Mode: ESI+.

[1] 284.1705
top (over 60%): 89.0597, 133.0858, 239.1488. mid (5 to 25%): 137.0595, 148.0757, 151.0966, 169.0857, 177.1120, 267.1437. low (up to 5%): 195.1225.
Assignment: Ion C11H26NO7+, likely [M+NH4]+ of C11H22O7; structure open. (p = 0.99). RT = 2.0 min.
Candidates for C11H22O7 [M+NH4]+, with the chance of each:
  O=COCCOCCOCCOCCOCCO (in silico), p=0.21
  not listed, p=0.79
Peak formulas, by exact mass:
  m/z 267.1437 C11H23O7+ loss of NH3
  m/z 239.1488 C10H23O6+ loss of CH3NO
  m/z 195.1225 C8H19O5+ loss of C3H7NO2
  m/z 177.1120 C8H17O4+ loss of C3H9NO3
  m/z 169.0857 C9H13O3+ loss of C2H13NO4
  m/z 151.0966 C6H15O4+ loss of C5H11NO3
  m/z 137.0595 C8H9O2+ loss of C3H17NO5
  m/z 133.0858 C6H13O3+ loss of C5H13NO4
  m/z 89.0597 C4H9O2+ loss of C7H17NO5

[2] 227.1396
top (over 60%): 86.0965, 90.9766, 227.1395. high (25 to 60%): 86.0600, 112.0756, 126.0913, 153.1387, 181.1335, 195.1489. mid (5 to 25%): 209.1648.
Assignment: Ion C11H19N2O3+, likely [M+H]+ of C11H18N2O3; structure open. (p = 0.92). RT = 2.0 min.
Candidates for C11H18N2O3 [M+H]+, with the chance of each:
  CC(C)CC1NC(=O)C2C(O)CCN2C1=O, p=0.23
  cyclo(L-Leu-L-4-Hyp), CC(C)CC1NC(=O)C2CC(O)CN2C1=O, p=0.14
  CC(C)CC1N=C(O)C2CCC(O)N2C1=O, p=0.04
  not listed, p=0.59
Peak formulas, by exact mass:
  m/z 227.1395 C11H19N2O3+ precursor
  m/z 181.1335 C10H17N2O+ loss of CH2O2
  m/z 153.1387 C9H17N2+ loss of C2H2O3
  m/z 126.0913 C7H12NO+ loss of C4H7NO2
  m/z 112.0756 C6H10NO+ loss of C5H9NO2
  m/z 86.0965 C5H12N+ loss of C6H7NO3
  m/z 86.0600 C4H8NO+ loss of C7H11NO2

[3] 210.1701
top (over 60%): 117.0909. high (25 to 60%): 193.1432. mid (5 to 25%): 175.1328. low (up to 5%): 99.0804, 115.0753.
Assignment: Ion C9H24NO4+, likely [M+NH4]+ of C9H20O4; structure open. Class: Organooxygen compounds. (p = 0.98). RT = 2.1 min.
Candidates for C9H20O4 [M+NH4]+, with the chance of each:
  1-[2-(2-hydroxypropoxy)propoxy]propan-2-ol, CC(O)COCC(C)OCC(C)O, p=0.12
  3-[3-(3-hydroxypropoxy)propoxy]propan-1-ol, OCCCOCCCOCCCO, p=0.08
  not listed, p=0.80
Peak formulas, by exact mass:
  m/z 193.1432 C9H21O4+ loss of NH3
  m/z 175.1328 C9H19O3+ loss of H2O + NH3
  m/z 117.0909 C6H13O2+ loss of C3H11NO2

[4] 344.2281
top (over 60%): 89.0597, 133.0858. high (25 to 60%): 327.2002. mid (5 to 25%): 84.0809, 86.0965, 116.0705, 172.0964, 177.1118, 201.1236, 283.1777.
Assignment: Best structure, with high confidence: heptaethylene glycol, OCCOCCOCCOCCOCCOCCOCCO (C14H30O8, [M+NH4]+). Class: Organooxygen compounds. (p = 0.93). RT = 2.2 min.
Candidates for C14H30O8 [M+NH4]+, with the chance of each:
  heptaethylene glycol, OCCOCCOCCOCCOCCOCCOCCO, p=0.93
  not listed, p=0.07
Peak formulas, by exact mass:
  m/z 327.2002 C14H31O8+ loss of NH3
  m/z 177.1118 C8H17O4+ loss of C6H17NO4
  m/z 172.0964 C8H14NO3+ loss of C6H20O5
  m/z 133.0858 C6H13O3+
  m/z 89.0597 C4H9O2+

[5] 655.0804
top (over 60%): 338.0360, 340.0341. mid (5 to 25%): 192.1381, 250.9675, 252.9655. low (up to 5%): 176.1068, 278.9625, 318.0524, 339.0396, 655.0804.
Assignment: No confident match or formula. RT = 2.3 min

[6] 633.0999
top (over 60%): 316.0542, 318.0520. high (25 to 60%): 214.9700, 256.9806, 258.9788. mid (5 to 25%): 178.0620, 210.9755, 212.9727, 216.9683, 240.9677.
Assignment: No annotation. RT = 2.4 min

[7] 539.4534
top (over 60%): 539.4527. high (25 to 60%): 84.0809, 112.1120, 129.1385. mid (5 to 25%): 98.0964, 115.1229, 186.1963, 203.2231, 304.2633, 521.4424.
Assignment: Ion C30H59N4O4+, likely [M+H]+ of C30H58N4O4; structure open. (p = 0.96). RT = 2.7 min.
Peak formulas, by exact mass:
  m/z 539.4527 C30H59N4O4+ precursor
  m/z 521.4424 C30H57N4O3+ loss of H2O
  m/z 304.2633 C20H34NO+
  m/z 203.2231 C10H27N4+
  m/z 186.1963 C10H24N3+
  m/z 129.1385 C7H17N2+
  m/z 115.1229 C6H15N2+
  m/z 112.1120 C7H14N+
  m/z 98.0964 C6H12N+
  m/z 84.0809 C5H10N+

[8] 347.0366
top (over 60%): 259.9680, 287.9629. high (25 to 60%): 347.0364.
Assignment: Composition C14H17BrN2NaO2+; not identified further. This ion alone may not settle the call. (p = 0.96). RT = 2.7 min.
Peak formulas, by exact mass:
  m/z 347.0364 C14H17BrN2NaO2+ precursor
  m/z 287.9629 C11H8BrNNaO2+ loss of C3H9N
  m/z 259.9680 C10H8BrNNaO+ loss of C4H9NO

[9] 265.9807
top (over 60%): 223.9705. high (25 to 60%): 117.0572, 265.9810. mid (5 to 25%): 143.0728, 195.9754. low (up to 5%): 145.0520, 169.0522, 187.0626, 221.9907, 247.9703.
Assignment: Ion formula probably C11H9BrNO2+. (p = 0.79). RT = 2.7 min.
Peak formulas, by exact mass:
  m/z 265.9810 C11H9BrNO2+ precursor
  m/z 223.9705 C9H7BrNO+ loss of C2H2O
  m/z 195.9754 C8H7BrN+ loss of C3H2O2
  m/z 143.0728 C10H9N+•
  m/z 117.0572 C8H7N+•

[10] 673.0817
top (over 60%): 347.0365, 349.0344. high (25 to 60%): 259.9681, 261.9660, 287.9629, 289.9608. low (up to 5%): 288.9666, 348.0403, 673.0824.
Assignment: Unassigned. RT = 2.7 min

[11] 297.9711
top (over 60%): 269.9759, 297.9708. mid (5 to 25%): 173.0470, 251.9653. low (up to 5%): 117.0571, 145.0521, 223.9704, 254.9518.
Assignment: Ion C11H9BrNO4+, likely [M+H]+ of C11H8BrNO4; structure open. Class: Quinolines and derivatives. (p = 1.00). RT = 2.8 min.
Candidates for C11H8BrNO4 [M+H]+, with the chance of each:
  5-bromo-8-methoxy-4-oxo-1H-quinoline-2-carboxylic acid, COc1ccc(Br)c2c(=O)cc(C(=O)O)[nH]c12, p=0.33
  8-bromo-5-methoxy-4-oxo-1H-quinoline-2-carboxylic acid, COc1ccc(Br)c2[nH]c(C(=O)O)cc(=O)c12, p=0.13
  6-bromo-4-hydroxy-8-methoxyquinoline-2-carboxylic acid, COc1cc(Br)cc2c(=O)cc(C(=O)O)[nH]c12, p=0.09
  8-bromo-6-methoxy-4-oxo-1H-quinoline-2-carboxylic acid, COc1cc(Br)c2[nH]c(C(=O)O)cc(=O)c2c1, p=0.05
  Cc1ccc(O)c2[nH]c(C(=O)O)c(Br)c(=O)c12, p=0.04
  not listed, p=0.36
Peak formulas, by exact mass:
  m/z 297.9708 C11H9BrNO4+ precursor
  m/z 269.9759 C10H9BrNO3+ loss of CO
  m/z 251.9653 C10H7BrNO2+ loss of CH2O2
  m/z 223.9704 C9H7BrNO+ loss of C2H2O3

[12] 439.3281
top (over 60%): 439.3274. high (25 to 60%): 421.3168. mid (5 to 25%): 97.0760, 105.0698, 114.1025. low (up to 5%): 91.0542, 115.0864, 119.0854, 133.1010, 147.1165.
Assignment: Ion C23H43N4O4+, likely [M+H]+ of C23H42N4O4; structure open. (p = 0.96). RT = 2.9 min.
Peak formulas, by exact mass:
  m/z 439.3274 C23H43N4O4+ precursor
  m/z 421.3168 C23H41N4O3+ loss of H2O
  m/z 147.1165 C11H15+
  m/z 133.1010 C10H13+
  m/z 119.0854 C9H11+
  m/z 115.0864 C5H11N2O+
  m/z 114.1025 C5H12N3+
  m/z 105.0698 C8H9+
  m/z 97.0760 C5H9N2+
  m/z 91.0542 C7H7+

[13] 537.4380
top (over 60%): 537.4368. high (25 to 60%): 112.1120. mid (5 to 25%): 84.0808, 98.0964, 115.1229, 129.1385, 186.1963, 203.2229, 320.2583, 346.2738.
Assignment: Ion C30H57N4O4+, likely [M+H]+ of C30H56N4O4; structure open. (p = 0.95). RT = 2.9 min.
Peak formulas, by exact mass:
  m/z 537.4368 C30H57N4O4+ precursor
  m/z 346.2738 C22H36NO2+ loss of C8H21N3O2
  m/z 320.2583 C20H34NO2+
  m/z 203.2229 C10H27N4+
  m/z 186.1963 C10H24N3+
  m/z 129.1385 C7H17N2+
  m/z 115.1229 C6H15N2+
  m/z 112.1120 C7H14N+
  m/z 98.0964 C6H12N+
  m/z 84.0808 C5H10N+

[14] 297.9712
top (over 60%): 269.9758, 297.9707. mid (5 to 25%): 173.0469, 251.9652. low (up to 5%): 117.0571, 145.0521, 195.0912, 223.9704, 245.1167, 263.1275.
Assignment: Ion C11H9BrNO4+, likely [M+H]+ of C11H8BrNO4; structure open. Class: Quinolines and derivatives. (p = 1.00). RT = 3.0 min.
Candidates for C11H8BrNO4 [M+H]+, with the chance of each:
  5-bromo-8-methoxy-4-oxo-1H-quinoline-2-carboxylic acid, COc1ccc(Br)c2c(=O)cc(C(=O)O)[nH]c12, p=0.33
  8-bromo-5-methoxy-4-oxo-1H-quinoline-2-carboxylic acid, COc1ccc(Br)c2[nH]c(C(=O)O)cc(=O)c12, p=0.13
  6-bromo-4-hydroxy-8-methoxyquinoline-2-carboxylic acid, COc1cc(Br)cc2c(=O)cc(C(=O)O)[nH]c12, p=0.09
  8-bromo-6-methoxy-4-oxo-1H-quinoline-2-carboxylic acid, COc1cc(Br)c2[nH]c(C(=O)O)cc(=O)c2c1, p=0.05
  Cc1ccc(O)c2[nH]c(C(=O)O)c(Br)c(=O)c12, p=0.04
  not listed, p=0.36
Peak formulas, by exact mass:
  m/z 297.9707 C11H9BrNO4+ precursor
  m/z 269.9758 C10H9BrNO3+ loss of CO
  m/z 251.9652 C10H7BrNO2+ loss of CH2O2
  m/z 223.9704 C9H7BrNO+ loss of C2H2O3

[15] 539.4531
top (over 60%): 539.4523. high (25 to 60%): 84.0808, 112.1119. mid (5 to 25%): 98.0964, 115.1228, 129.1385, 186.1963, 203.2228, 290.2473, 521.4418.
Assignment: Ion C30H59N4O4+, likely [M+H]+ of C30H58N4O4; structure open. (p = 0.96). RT = 3.0 min.
Peak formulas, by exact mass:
  m/z 539.4523 C30H59N4O4+ precursor
  m/z 521.4418 C30H57N4O3+ loss of H2O
  m/z 290.2473 C19H32NO+
  m/z 203.2228 C10H27N4+
  m/z 186.1963 C10H24N3+
  m/z 129.1385 C7H17N2+
  m/z 115.1228 C6H15N2+
  m/z 112.1119 C7H14N+
  m/z 98.0964 C6H12N+
  m/z 84.0808 C5H10N+

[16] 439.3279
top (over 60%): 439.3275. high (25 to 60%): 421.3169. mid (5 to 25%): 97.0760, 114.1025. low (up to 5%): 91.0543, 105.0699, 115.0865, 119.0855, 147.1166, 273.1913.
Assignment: Composition C23H43N4O4+; not identified further. (p = 1.00). RT = 3.1 min.
Peak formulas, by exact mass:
  m/z 439.3275 C23H43N4O4+ precursor
  m/z 421.3169 C23H41N4O3+ loss of H2O
  m/z 273.1913 C12H25N4O3+ loss of C11H18O
  m/z 147.1166 C11H15+
  m/z 119.0855 C9H11+
  m/z 115.0865 C5H11N2O+
  m/z 114.1025 C5H12N3+
  m/z 105.0699 C8H9+
  m/z 97.0760 C5H9N2+
  m/z 91.0543 C7H7+

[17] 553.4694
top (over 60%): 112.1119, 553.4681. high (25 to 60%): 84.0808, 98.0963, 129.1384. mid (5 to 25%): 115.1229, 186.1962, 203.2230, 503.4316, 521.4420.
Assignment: Ion C31H61N4O4+, likely [M+H]+ of C31H60N4O4; structure open. (p = 0.85). RT = 3.1 min.
Peak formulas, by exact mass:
  m/z 553.4681 C31H61N4O4+ precursor
  m/z 521.4420 C30H57N4O3+ loss of CH4O
  m/z 503.4316 C30H55N4O2+ loss of CH6O2
  m/z 203.2230 C10H27N4+
  m/z 186.1962 C10H24N3+
  m/z 129.1384 C7H17N2+
  m/z 115.1229 C6H15N2+
  m/z 112.1119 C7H14N+
  m/z 98.0963 C6H12N+
  m/z 84.0808 C5H10N+

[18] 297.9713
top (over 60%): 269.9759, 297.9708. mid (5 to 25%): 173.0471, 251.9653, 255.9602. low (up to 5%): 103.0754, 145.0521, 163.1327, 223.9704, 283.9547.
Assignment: Ion C11H9BrNO4+, likely [M+H]+ of C11H8BrNO4; structure open. (p = 0.99). RT = 3.1 min.
Candidates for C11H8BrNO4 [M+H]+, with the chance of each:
  5-bromo-8-methoxy-4-oxo-1H-quinoline-2-carboxylic acid, COc1ccc(Br)c2c(=O)cc(C(=O)O)[nH]c12, p=0.33
  8-bromo-5-methoxy-4-oxo-1H-quinoline-2-carboxylic acid, COc1ccc(Br)c2[nH]c(C(=O)O)cc(=O)c12, p=0.13
  6-bromo-4-hydroxy-8-methoxyquinoline-2-carboxylic acid, COc1cc(Br)cc2c(=O)cc(C(=O)O)[nH]c12, p=0.09
  8-bromo-6-methoxy-4-oxo-1H-quinoline-2-carboxylic acid, COc1cc(Br)c2[nH]c(C(=O)O)cc(=O)c2c1, p=0.05
  Cc1ccc(O)c2[nH]c(C(=O)O)c(Br)c(=O)c12, p=0.04
  not listed, p=0.36
Peak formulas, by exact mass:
  m/z 297.9708 C11H9BrNO4+ precursor
  m/z 269.9759 C10H9BrNO3+ loss of CO
  m/z 255.9602 C9H7BrNO3+ loss of C2H2O
  m/z 251.9653 C10H7BrNO2+ loss of CH2O2
  m/z 223.9704 C9H7BrNO+ loss of C2H2O3

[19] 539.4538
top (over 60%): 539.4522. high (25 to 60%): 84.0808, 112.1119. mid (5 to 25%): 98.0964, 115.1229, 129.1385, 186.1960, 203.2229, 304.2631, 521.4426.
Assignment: Ion C30H59N4O4+, likely [M+H]+ of C30H58N4O4; structure open. (p = 0.96). RT = 3.1 min.
Peak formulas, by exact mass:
  m/z 539.4522 C30H59N4O4+ precursor
  m/z 521.4426 C30H57N4O3+ loss of H2O
  m/z 304.2631 C20H34NO+
  m/z 203.2229 C10H27N4+
  m/z 186.1960 C10H24N3+
  m/z 129.1385 C7H17N2+
  m/z 115.1229 C6H15N2+
  m/z 112.1119 C7H14N+
  m/z 98.0964 C6H12N+
  m/z 84.0808 C5H10N+

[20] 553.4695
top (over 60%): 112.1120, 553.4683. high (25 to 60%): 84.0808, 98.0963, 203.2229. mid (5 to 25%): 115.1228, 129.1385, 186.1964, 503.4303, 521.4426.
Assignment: Ion C31H61N4O4+, likely [M+H]+ of C31H60N4O4; structure open. (p = 0.85). RT = 3.2 min.
Peak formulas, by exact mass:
  m/z 553.4683 C31H61N4O4+ precursor
  m/z 521.4426 C30H57N4O3+ loss of CH4O
  m/z 503.4303 C30H55N4O2+ loss of CH6O2
  m/z 203.2229 C10H27N4+
  m/z 186.1964 C10H24N3+
  m/z 129.1385 C7H17N2+
  m/z 115.1228 C6H15N2+
  m/z 112.1120 C7H14N+
  m/z 98.0963 C6H12N+
  m/z 84.0808 C5H10N+

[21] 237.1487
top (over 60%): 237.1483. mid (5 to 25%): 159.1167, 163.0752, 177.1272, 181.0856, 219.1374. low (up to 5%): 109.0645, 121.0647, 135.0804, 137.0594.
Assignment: Ion C14H21O3+, likely [M+H]+ of C14H20O3; structure open. (p = 0.90). RT = 3.2 min.
Peak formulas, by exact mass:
  m/z 237.1483 C14H21O3+ precursor
  m/z 219.1374 C14H19O2+ loss of H2O
  m/z 181.0856 C10H13O3+ loss of C4H8
  m/z 177.1272 C12H17O+ loss of C2H4O2
  m/z 163.0752 C10H11O2+ loss of C4H10O
  m/z 159.1167 C12H15+ loss of C2H6O3
  m/z 137.0594 C8H9O2+ loss of C6H12O
  m/z 135.0804 C9H11O+ loss of C5H10O2
  m/z 121.0647 C8H9O+ loss of C6H12O2
  m/z 109.0645 C7H9O+ loss of C7H12O2

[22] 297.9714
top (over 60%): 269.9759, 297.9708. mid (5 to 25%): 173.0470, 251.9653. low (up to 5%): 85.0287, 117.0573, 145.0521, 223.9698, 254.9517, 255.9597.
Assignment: Ion C11H9BrNO4+, likely [M+H]+ of C11H8BrNO4; structure open. (p = 1.00). RT = 3.2 min.
Candidates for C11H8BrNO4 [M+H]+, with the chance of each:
  5-bromo-8-methoxy-4-oxo-1H-quinoline-2-carboxylic acid, COc1ccc(Br)c2c(=O)cc(C(=O)O)[nH]c12, p=0.33
  8-bromo-5-methoxy-4-oxo-1H-quinoline-2-carboxylic acid, COc1ccc(Br)c2[nH]c(C(=O)O)cc(=O)c12, p=0.13
  6-bromo-4-hydroxy-8-methoxyquinoline-2-carboxylic acid, COc1cc(Br)cc2c(=O)cc(C(=O)O)[nH]c12, p=0.09
  8-bromo-6-methoxy-4-oxo-1H-quinoline-2-carboxylic acid, COc1cc(Br)c2[nH]c(C(=O)O)cc(=O)c2c1, p=0.05
  Cc1ccc(O)c2[nH]c(C(=O)O)c(Br)c(=O)c12, p=0.04
  not listed, p=0.36
Peak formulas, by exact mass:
  m/z 297.9708 C11H9BrNO4+ precursor
  m/z 269.9759 C10H9BrNO3+ loss of CO
  m/z 251.9653 C10H7BrNO2+ loss of CH2O2

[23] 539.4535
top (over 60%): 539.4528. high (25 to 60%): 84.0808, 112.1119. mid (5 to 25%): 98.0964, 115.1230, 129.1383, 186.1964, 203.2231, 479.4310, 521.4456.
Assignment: Ion C30H59N4O4+, likely [M+H]+ of C30H58N4O4; structure open. (p = 0.96). RT = 3.2 min.
Peak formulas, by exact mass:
  m/z 539.4528 C30H59N4O4+ precursor
  m/z 479.4310 C28H55N4O2+ loss of C2H4O2
  m/z 203.2231 C10H27N4+
  m/z 186.1964 C10H24N3+
  m/z 129.1383 C7H17N2+
  m/z 115.1230 C6H15N2+
  m/z 112.1119 C7H14N+
  m/z 98.0964 C6H12N+
  m/z 84.0808 C5H10N+

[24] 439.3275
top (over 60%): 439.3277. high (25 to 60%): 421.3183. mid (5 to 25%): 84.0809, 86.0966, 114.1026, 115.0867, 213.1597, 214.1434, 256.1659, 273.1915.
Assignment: Ion C23H43N4O4+, likely [M+H]+ of C23H42N4O4; structure open. (p = 0.94). RT = 3.2 min.
Peak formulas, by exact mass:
  m/z 439.3277 C23H43N4O4+ precursor
  m/z 421.3183 C23H41N4O3+ loss of H2O
  m/z 273.1915 C12H25N4O3+ loss of C11H18O
  m/z 256.1659 C12H22N3O3+ loss of C11H21NO
  m/z 214.1434 C11H20NO3+
  m/z 213.1597 C11H21N2O2+
  m/z 115.0867 C5H11N2O+
  m/z 114.1026 C5H12N3+
  m/z 86.0966 C5H12N+
  m/z 84.0809 C5H10N+

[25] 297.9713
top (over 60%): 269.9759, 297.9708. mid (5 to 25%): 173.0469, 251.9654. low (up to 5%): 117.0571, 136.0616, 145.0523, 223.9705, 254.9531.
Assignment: Ion C11H9BrNO4+, likely [M+H]+ of C11H8BrNO4; structure open. Class: Quinolines and derivatives. (p = 1.00). RT = 3.3 min.
Candidates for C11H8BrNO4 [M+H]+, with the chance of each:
  5-bromo-8-methoxy-4-oxo-1H-quinoline-2-carboxylic acid, COc1ccc(Br)c2c(=O)cc(C(=O)O)[nH]c12, p=0.33
  8-bromo-5-methoxy-4-oxo-1H-quinoline-2-carboxylic acid, COc1ccc(Br)c2[nH]c(C(=O)O)cc(=O)c12, p=0.13
  6-bromo-4-hydroxy-8-methoxyquinoline-2-carboxylic acid, COc1cc(Br)cc2c(=O)cc(C(=O)O)[nH]c12, p=0.09
  8-bromo-6-methoxy-4-oxo-1H-quinoline-2-carboxylic acid, COc1cc(Br)c2[nH]c(C(=O)O)cc(=O)c2c1, p=0.05
  Cc1ccc(O)c2[nH]c(C(=O)O)c(Br)c(=O)c12, p=0.04
  not listed, p=0.36
Peak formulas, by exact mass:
  m/z 297.9708 C11H9BrNO4+ precursor
  m/z 269.9759 C10H9BrNO3+ loss of CO
  m/z 251.9654 C10H7BrNO2+ loss of CH2O2
  m/z 223.9705 C9H7BrNO+ loss of C2H2O3

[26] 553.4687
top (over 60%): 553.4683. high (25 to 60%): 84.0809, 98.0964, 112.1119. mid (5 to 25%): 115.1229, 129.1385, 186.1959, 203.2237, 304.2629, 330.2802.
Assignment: Ion C31H61N4O4+, likely [M+H]+ of C31H60N4O4; structure open. (p = 0.84). RT = 3.4 min.
Peak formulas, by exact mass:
  m/z 553.4683 C31H61N4O4+ precursor
  m/z 304.2629 C20H34NO+
  m/z 203.2237 C10H27N4+
  m/z 186.1959 C10H24N3+
  m/z 129.1385 C7H17N2+
  m/z 115.1229 C6H15N2+
  m/z 112.1119 C7H14N+
  m/z 98.0964 C6H12N+
  m/z 84.0809 C5H10N+

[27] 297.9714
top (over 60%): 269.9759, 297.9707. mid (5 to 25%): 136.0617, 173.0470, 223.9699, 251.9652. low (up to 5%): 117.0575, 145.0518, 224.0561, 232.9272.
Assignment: Ion C11H9BrNO4+, likely [M+H]+ of C11H8BrNO4; structure open. Class: Quinolines and derivatives. (p = 0.99). RT = 3.4 min.
Candidates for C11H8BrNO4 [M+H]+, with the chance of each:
  5-bromo-8-methoxy-4-oxo-1H-quinoline-2-carboxylic acid, COc1ccc(Br)c2c(=O)cc(C(=O)O)[nH]c12, p=0.33
  8-bromo-5-methoxy-4-oxo-1H-quinoline-2-carboxylic acid, COc1ccc(Br)c2[nH]c(C(=O)O)cc(=O)c12, p=0.13
  6-bromo-4-hydroxy-8-methoxyquinoline-2-carboxylic acid, COc1cc(Br)cc2c(=O)cc(C(=O)O)[nH]c12, p=0.09
  8-bromo-6-methoxy-4-oxo-1H-quinoline-2-carboxylic acid, COc1cc(Br)c2[nH]c(C(=O)O)cc(=O)c2c1, p=0.05
  Cc1ccc(O)c2[nH]c(C(=O)O)c(Br)c(=O)c12, p=0.04
  not listed, p=0.36
Peak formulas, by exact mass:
  m/z 297.9707 C11H9BrNO4+ precursor
  m/z 269.9759 C10H9BrNO3+ loss of CO
  m/z 251.9652 C10H7BrNO2+ loss of CH2O2
  m/z 223.9699 C9H7BrNO+ loss of C2H2O3

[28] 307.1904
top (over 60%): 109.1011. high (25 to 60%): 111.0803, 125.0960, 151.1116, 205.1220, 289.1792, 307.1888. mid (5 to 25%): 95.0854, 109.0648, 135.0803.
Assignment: Composition C18H27O4+; not identified further. (p = 0.99). RT = 3.4 min.
Peak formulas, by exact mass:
  m/z 307.1888 C18H27O4+ precursor
  m/z 289.1792 C18H25O3+ loss of H2O
  m/z 205.1220 C13H17O2+ loss of C5H10O2
  m/z 151.1116 C10H15O+ loss of C8H12O3
  m/z 135.0803 C9H11O+ loss of C9H16O3
  m/z 125.0960 C8H13O+ loss of C10H14O3
  m/z 111.0803 C7H11O+ loss of C11H16O3
  m/z 109.1011 C8H13+ loss of C10H14O4
  m/z 109.0648 C7H9O+ loss of C11H18O3
  m/z 95.0854 C7H11+

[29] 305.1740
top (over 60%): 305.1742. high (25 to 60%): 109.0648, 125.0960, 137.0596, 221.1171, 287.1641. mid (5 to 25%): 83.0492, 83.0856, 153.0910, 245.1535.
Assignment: Composition C18H25O4+; not identified further. (p = 1.00). RT = 3.5 min.
Peak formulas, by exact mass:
  m/z 305.1742 C18H25O4+ precursor
  m/z 287.1641 C18H23O3+ loss of H2O
  m/z 245.1535 C16H21O2+ loss of C2H4O2
  m/z 221.1171 C13H17O3+ loss of C5H8O
  m/z 153.0910 C9H13O2+ loss of C9H12O2
  m/z 137.0596 C8H9O2+ loss of C10H16O2
  m/z 125.0960 C8H13O+ loss of C10H12O3
  m/z 109.0648 C7H9O+ loss of C11H16O3
  m/z 83.0856 C6H11+
  m/z 83.0492 C5H7O+

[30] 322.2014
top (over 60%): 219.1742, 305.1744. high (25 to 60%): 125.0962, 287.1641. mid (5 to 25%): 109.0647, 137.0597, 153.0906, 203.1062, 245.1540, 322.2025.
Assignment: Ion C18H28NO4+, likely [M+NH4]+ of C18H24O4; structure open. (p = 0.97). RT = 3.5 min.
Peak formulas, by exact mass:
  m/z 322.2025 C18H28NO4+ precursor
  m/z 305.1744 C18H25O4+ loss of NH3
  m/z 287.1641 C18H23O3+ loss of H2O + NH3
  m/z 245.1540 C16H21O2+ loss of C2H7NO2
  m/z 219.1742 C15H23O+ loss of C3H5NO3
  m/z 203.1062 C13H15O2+ loss of C5H13NO2
  m/z 153.0906 C9H13O2+ loss of C9H15NO2
  m/z 137.0597 C8H9O2+ loss of C10H19NO2
  m/z 125.0962 C8H13O+ loss of C10H15NO3
  m/z 109.0647 C7H9O+

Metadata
Species: Tunicata
Acquired on: Q Exactive
Preparation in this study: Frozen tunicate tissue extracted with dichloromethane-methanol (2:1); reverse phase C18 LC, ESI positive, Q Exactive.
Material: tunicate tissue
Extract: dichloromethane-methanol (2:1)
Method: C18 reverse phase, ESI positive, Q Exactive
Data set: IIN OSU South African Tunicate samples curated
